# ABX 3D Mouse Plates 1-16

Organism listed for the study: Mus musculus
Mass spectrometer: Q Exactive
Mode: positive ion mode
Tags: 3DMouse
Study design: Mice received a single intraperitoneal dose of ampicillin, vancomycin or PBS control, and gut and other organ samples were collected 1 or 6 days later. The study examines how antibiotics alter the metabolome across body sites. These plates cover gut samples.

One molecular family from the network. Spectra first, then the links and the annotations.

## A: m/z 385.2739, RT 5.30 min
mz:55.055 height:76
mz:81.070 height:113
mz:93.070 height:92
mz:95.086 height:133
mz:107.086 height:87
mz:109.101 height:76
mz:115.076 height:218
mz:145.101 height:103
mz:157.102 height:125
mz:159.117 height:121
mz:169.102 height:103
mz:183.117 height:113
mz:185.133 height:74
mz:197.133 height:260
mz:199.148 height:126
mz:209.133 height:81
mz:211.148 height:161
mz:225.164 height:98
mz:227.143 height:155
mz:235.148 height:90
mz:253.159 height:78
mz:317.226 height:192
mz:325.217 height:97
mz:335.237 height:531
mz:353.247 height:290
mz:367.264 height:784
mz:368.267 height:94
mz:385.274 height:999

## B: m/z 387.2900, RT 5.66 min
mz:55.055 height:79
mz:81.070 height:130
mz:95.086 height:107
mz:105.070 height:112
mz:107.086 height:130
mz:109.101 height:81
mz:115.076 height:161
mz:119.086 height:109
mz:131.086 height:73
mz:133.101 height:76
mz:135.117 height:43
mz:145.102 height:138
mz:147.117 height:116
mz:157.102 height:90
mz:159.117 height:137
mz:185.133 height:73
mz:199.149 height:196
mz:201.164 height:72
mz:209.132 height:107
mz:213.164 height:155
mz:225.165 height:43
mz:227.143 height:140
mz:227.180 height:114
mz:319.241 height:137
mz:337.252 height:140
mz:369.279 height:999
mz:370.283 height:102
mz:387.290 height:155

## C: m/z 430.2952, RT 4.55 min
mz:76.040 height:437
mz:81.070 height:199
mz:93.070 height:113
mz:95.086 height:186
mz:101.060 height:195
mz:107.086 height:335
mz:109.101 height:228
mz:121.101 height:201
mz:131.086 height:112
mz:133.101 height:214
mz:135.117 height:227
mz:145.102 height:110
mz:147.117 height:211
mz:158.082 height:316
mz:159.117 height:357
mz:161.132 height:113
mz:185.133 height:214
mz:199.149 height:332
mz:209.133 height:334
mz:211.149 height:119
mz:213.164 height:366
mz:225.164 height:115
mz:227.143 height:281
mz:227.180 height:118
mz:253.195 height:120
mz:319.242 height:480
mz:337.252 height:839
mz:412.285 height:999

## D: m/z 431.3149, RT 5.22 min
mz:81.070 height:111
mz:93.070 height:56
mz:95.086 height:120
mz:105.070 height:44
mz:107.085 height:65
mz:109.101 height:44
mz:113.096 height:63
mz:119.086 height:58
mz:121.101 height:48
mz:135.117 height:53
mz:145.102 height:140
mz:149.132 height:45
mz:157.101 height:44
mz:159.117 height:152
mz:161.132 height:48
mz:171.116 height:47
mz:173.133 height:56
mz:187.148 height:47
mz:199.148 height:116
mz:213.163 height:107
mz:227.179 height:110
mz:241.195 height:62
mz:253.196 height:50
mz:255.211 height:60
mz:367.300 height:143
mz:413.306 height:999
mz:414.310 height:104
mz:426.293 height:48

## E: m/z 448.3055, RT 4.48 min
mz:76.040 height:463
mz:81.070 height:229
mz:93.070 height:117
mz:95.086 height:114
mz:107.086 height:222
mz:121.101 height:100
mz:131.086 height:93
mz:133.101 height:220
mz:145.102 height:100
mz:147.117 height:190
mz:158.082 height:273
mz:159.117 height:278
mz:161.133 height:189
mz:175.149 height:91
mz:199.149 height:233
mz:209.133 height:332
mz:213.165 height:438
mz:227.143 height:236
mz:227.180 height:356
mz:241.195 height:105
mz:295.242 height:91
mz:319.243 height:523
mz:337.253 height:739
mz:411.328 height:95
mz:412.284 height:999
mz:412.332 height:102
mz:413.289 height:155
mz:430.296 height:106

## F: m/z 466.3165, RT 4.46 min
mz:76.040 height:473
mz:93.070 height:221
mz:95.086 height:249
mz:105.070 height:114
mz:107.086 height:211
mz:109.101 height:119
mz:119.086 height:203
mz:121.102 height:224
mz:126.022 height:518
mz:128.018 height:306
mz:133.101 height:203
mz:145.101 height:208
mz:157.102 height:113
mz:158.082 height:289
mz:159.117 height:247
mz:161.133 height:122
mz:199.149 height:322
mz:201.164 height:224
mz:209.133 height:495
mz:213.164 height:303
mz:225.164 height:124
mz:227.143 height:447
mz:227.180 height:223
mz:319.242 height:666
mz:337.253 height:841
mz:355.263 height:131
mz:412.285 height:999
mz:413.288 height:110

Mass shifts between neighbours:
C to E: +18.010, +H2O
B to C: +43.005, +CHNO
C to F: +36.021, +H4O2
A to B: +2.016, +H2
B to D: +44.025, +C2H4O

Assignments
C: Level 2: glycocholic acid | C26H43NO6 | [M+H-2H2O]+ | CC(CCC(=O)NCC(=O)O)C1CCC2C3C(O)CC4CC(O)CCC4(C)C3CC(O)C12C
E: Neutral formula C26H43NO6 ([M+H-H2O]+); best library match glycocholic acid, SMILES CC12C(O)CC3C(C(O)CC4CC(O)CCC43C)C1CCC2C(C)CCC(=O)NCC(=O)O.
B: Fragment formulas: 369.279 C25H37O2+, 199.149 C15H19+, 115.076 C6H11O2+. The ion is C25H39O3+. (p = 1.00)
F: Putatively glycocholic acid (C26H43NO6, [M+H]+): CC(CCC(=O)NCC(=O)O)C1CCC2C3C(O)CC4CC(O)CCC4(C)C3CC(O)C12C
A: The ion is C25H37O3+. Class: Steroids and steroid derivatives.
D: The ion is C27H43O4+.
